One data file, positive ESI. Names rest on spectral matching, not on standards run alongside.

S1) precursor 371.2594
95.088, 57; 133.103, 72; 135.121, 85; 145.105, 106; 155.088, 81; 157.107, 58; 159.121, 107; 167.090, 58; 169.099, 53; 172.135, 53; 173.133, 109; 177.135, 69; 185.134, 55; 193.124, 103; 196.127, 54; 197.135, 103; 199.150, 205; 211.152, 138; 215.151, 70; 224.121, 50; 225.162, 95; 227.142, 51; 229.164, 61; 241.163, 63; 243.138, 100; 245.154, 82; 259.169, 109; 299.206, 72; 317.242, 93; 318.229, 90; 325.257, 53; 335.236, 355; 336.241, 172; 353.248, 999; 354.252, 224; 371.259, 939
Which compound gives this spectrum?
The ion is C24H35O3+. Possibly formed in the source. Elutes at 4.2 min.
Assigned peaks: 133.103: C10H13+; 173.133: C13H17+ (C11H18O3 lost); 185.134: C14H17+ (C10H18O3 lost); 193.124: C12H17O2+ (C12H18O lost); 197.135: C15H17+ (C9H18O3 lost); 199.150: C15H19+ (C9H16O3 lost); 243.138: C16H19O2+ (C8H16O lost); 245.154: C16H21O2+ (C8H14O lost); 259.169: C17H23O2+ (C7H12O lost); 325.257: C23H33O+ (CH2O2 lost); 335.236: C24H31O+ (2 H2O lost); 353.248: C24H33O2+ (H2O lost); 371.259: precursor

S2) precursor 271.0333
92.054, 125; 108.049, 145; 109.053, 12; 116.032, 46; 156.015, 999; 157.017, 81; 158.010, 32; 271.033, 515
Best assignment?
[M+H]+ of sulfamethizole (C9H10N4O2S2); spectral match. Cc1nnc(NS(=O)(=O)c2ccc(N)cc2)s1. Belongs to Benzene and substituted derivatives. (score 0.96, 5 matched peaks). Elutes at 2.2 min.
Assigned peaks: 158.010: C6H8NS2+ (C3H3N3O2 lost); 271.033: precursor

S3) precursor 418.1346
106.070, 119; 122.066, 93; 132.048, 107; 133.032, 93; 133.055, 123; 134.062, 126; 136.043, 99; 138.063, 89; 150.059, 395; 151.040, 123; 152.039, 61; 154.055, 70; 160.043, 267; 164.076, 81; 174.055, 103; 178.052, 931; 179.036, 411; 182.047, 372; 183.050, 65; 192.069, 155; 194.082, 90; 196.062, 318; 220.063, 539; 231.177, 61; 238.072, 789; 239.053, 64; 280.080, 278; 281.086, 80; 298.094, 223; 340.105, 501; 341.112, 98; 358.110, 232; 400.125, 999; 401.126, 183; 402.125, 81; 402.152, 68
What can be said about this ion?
Ion C17H24NO11+, likely [M+H]+ of C17H23NO11; structure open. Elutes at 2.1 min.
Candidates for C17H23NO11 [M+H]+, with the chance of each: CC(=O)NC1C(O)C=C(C(=O)O)OC1C(OC(C)=O)C(COC(C)=O)OC(C)=O 19%; not listed 81%
Assigned peaks: 151.040: C8H7O3+; 174.055: C10H8NO2+; 178.052: C9H8NO3+; 179.036: C9H7O4+; 182.047: C8H8NO4+; 194.082: C10H12NO3+; 196.062: C9H10NO4+; 220.063: C11H10NO4+ (C6H14O7 lost); 238.072: C11H12NO5+ (C6H12O6 lost); 281.086: C10H17O9+ (C7H7NO2 lost); 298.094: C13H16NO7+ (C4H8O4 lost); 340.105: C15H18NO8+ (C2H6O3 lost); 400.125: C17H22NO10+ (H2O lost)

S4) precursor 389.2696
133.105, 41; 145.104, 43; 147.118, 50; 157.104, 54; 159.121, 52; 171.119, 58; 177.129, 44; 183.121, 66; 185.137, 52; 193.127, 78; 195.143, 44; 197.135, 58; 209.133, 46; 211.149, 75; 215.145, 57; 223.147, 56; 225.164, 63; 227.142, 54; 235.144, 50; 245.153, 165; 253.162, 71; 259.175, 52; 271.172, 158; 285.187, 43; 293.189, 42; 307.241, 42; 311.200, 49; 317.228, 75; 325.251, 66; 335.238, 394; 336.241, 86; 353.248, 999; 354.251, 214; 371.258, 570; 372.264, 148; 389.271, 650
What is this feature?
The ion is C24H37O4+. Class: Steroids and steroid derivatives. Possibly formed in the source. Elutes at 4.2 min.
Assigned peaks: 147.118: C11H15+; 171.119: C13H15+; 177.129: C12H17O+; 197.135: C15H17+ (C9H20O4 lost); 209.133: C16H17+ (C8H20O4 lost); 211.149: C16H19+ (C8H18O4 lost); 215.145: C15H19O+ (C9H18O3 lost); 225.164: C17H21+ (C7H16O4 lost); 227.142: C16H19O+ (C8H18O3 lost); 245.153: C16H21O2+ (C8H16O2 lost); 271.172: C18H23O2+ (C6H14O2 lost); 285.187: C19H25O2+ (C5H12O2 lost); 293.189: C21H25O+ (C3H12O3 lost); 307.241: C23H31+ (CH6O4 lost); 311.200: C21H27O2+ (C3H10O2 lost); 317.228: C24H29+ (H8O4 lost); 335.238: C24H31O+ (3 H2O lost); 353.248: C24H33O2+ (2 H2O lost); 371.258: C24H35O3+ (H2O lost); 389.271: precursor

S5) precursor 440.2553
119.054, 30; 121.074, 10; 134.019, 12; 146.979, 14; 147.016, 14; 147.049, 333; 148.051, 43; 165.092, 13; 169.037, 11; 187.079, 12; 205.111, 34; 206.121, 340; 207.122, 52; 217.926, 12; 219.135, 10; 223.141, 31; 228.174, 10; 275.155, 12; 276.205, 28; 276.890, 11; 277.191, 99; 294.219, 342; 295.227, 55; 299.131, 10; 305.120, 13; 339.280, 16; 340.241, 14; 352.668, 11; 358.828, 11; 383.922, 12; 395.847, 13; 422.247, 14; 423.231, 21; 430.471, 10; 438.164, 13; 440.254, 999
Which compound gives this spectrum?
Ion C25H34N3O4+, likely [M+H]+ of C25H33N3O4; structure open. Class: Cinnamic acids and derivatives. Elutes at 2.7 min.
Candidates for C25H33N3O4 [M+H]+, with the chance of each: NCCCCN(CCCNC(=O)CCc1ccc(O)cc1)C(=O)C=Cc1ccc(O)cc1 (in silico) 13%; O=C(C=Cc1ccc(O)cc1)NCCCCNCCCNC(=O)CCc1ccc(O)cc1 (in silico) 9%; not listed 78%
Assigned peaks: 206.121: C12H16NO2+; 277.191: C16H25N2O2+ (C9H9NO2 lost); 294.219: C16H28N3O2+ (C9H6O2 lost); 422.247: C25H32N3O3+ (H2O lost); 423.231: C25H31N2O4+ (NH3 lost); 440.254: precursor

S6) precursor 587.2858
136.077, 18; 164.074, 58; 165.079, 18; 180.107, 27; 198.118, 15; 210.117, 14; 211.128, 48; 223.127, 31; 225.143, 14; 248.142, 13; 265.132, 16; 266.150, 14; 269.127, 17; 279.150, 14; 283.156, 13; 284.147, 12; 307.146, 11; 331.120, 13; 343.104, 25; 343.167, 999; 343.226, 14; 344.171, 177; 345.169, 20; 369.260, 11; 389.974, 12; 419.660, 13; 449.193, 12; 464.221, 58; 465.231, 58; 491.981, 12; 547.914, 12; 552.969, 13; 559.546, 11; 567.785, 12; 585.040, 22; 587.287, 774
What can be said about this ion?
Ion C33H39N4O6+, likely [M+H]+ of C33H38N4O6; structure open. Class: Tetrapyrroles and derivatives. Elutes at 3.6 min.
Candidates for C33H38N4O6 [M+H]+, with the chance of each: C=CC1=C(C)C(Cc2[nH]c(C=C3N=C(CC4NC(=O)C(C)=C4C=C)C(C)=C3CCC(=O)O)c(CCC(=O)O)c2C)NC1=O (in silico) 13%; not listed 87%
Assigned peaks: 211.128: C7H19N2O5+; 343.167: C19H23N2O4+; 587.287: precursor

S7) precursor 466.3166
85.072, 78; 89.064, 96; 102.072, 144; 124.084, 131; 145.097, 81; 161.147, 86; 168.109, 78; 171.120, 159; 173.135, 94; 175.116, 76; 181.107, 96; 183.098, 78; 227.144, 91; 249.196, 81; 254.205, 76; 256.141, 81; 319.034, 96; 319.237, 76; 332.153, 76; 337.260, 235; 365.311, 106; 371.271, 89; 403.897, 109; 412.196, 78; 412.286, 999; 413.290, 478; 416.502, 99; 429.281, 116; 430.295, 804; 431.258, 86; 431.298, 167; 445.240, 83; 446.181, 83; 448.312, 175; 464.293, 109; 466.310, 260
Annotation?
The ion is C26H44NO6+. Class: Steroids and steroid derivatives. Elutes at 4.2 min.
Assigned peaks: 173.135: C13H17+; 181.107: C7H17O5+; 227.144: C16H19O+; 337.260: C17H37O6+ (C9H7N lost); 412.286: C26H38NO3+ (3 H2O lost); 430.295: C26H40NO4+ (2 H2O lost); 448.312: C26H42NO5+ (H2O lost)

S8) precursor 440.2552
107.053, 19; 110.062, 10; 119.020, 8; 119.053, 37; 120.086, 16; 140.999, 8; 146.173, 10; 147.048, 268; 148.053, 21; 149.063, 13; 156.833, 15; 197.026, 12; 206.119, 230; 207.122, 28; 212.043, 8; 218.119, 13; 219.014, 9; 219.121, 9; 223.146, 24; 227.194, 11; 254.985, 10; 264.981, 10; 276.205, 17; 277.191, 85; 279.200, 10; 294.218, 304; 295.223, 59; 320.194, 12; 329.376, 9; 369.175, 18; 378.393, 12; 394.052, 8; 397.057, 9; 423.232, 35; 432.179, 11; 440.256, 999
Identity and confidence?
Ion C25H34N3O4+, likely [M+H]+ of C25H33N3O4; structure open. Class: Cinnamic acids and derivatives. Elutes at 2.7 min.
Candidates for C25H33N3O4 [M+H]+, with the chance of each: NCCCCN(CCCNC(=O)CCc1ccc(O)cc1)C(=O)C=Cc1ccc(O)cc1 (in silico) 13%; O=C(C=Cc1ccc(O)cc1)NCCCCNCCCNC(=O)CCc1ccc(O)cc1 (in silico) 9%; not listed 78%
Assigned peaks: 206.119: C12H16NO2+; 218.119: C13H16NO2+; 223.146: C12H19N2O2+; 277.191: C16H25N2O2+ (C9H9NO2 lost); 294.218: C16H28N3O2+ (C9H6O2 lost); 423.232: C25H31N2O4+ (NH3 lost); 440.256: precursor

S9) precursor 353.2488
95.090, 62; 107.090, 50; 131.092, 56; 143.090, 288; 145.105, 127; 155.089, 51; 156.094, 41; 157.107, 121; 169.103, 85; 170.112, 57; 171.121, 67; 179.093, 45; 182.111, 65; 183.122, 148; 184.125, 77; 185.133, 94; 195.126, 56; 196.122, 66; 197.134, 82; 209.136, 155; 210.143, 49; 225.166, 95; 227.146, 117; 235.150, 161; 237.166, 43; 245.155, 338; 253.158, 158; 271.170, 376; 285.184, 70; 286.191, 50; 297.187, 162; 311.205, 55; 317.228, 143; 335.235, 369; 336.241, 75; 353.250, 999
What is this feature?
The ion is C24H33O2+. Class: Steroids and steroid derivatives. Possibly formed in the source. Elutes at 4.2 min.
Assigned peaks: 169.103: C13H13+ (C11H20O2 lost); 185.133: C14H17+ (C10H16O2 lost); 197.134: C15H17+ (C9H16O2 lost); 225.166: C17H21+ (C7H12O2 lost); 227.146: C16H19O+ (C8H14O lost); 235.150: C18H19+ (C6H14O2 lost); 237.166: C18H21+ (C6H12O2 lost); 245.155: C16H21O2+ (C8H12 lost); 253.158: C18H21O+ (C6H12O lost); 271.170: C18H23O2+ (C6H10 lost); 297.187: C20H25O2+ (C4H8 lost); 311.205: C21H27O2+ (C3H6 lost); 317.228: C24H29+ (2 H2O lost); 353.250: precursor

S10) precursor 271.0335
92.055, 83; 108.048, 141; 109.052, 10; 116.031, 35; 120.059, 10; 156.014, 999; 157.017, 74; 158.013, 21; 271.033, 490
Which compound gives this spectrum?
Level 2: sulfamethizole | C9H10N4O2S2 | [M+H]+ | c1(NS(=O)(=O)c2ccc(N)cc2)nnc(C)s1 Stereochemistry is not determined. Class: Benzene and substituted derivatives. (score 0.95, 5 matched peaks). Elutes at 2.2 min.

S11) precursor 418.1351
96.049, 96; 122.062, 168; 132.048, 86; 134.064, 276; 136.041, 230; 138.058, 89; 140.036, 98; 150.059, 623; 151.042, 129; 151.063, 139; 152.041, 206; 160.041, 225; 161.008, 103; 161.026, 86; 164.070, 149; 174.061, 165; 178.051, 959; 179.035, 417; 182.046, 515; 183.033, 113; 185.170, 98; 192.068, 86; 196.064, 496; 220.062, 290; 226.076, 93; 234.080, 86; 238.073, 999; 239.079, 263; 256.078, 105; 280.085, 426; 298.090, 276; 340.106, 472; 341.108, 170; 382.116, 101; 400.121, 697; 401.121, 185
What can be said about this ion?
Ion C17H24NO11+, likely [M+H]+ of C17H23NO11; structure open. Elutes at 2.1 min.
Candidates for C17H23NO11 [M+H]+, with the chance of each: CC(=O)NC1C(O)C=C(C(=O)O)OC1C(OC(C)=O)C(COC(C)=O)OC(C)=O 18%; not listed 82%
Assigned peaks: 122.062: C7H8NO+; 136.041: C7H6NO2+; 140.036: C6H6NO3+; 160.041: C9H6NO2+; 161.008: C5H5O6+; 164.070: C9H10NO2+; 178.051: C9H8NO3+; 179.035: C9H7O4+; 182.046: C8H8NO4+; 192.068: C10H10NO3+; 220.062: C11H10NO4+ (C6H14O7 lost); 238.073: C11H12NO5+ (C6H12O6 lost); 280.085: C13H14NO6+ (C4H10O5 lost); 340.106: C15H18NO8+ (C2H6O3 lost); 382.116: C17H20NO9+ (2 H2O lost)

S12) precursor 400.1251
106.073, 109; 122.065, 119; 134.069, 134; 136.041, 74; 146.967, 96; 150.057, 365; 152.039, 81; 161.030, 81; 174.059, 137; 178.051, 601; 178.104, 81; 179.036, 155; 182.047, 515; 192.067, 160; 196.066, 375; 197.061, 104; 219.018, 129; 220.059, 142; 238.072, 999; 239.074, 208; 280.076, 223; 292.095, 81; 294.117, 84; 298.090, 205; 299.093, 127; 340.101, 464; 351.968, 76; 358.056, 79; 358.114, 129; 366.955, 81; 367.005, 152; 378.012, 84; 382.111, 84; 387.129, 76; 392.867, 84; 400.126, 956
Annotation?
The ion is C17H22NO10+. Another ion of the same compound would help confirm this. Elutes at 2.1 min.
Assigned peaks: 136.041: C7H6NO2+; 150.057: C8H8NO2+; 178.051: C9H8NO3+; 179.036: C9H7O4+; 182.047: C8H8NO4+; 192.067: C10H10NO3+; 197.061: C13H9O2+; 238.072: C11H12NO5+ (C6H10O5 lost); 358.114: C15H20NO9+ (C2H2O lost); 400.126: precursor

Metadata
Organism: Homo sapiens
Instrument: impact
Material: feces
Method: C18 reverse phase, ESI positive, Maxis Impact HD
Extract: ethanol-water (9:1)
Clinical group: healthy
Time: day 2
Study: Malawi Legume Study
Accession: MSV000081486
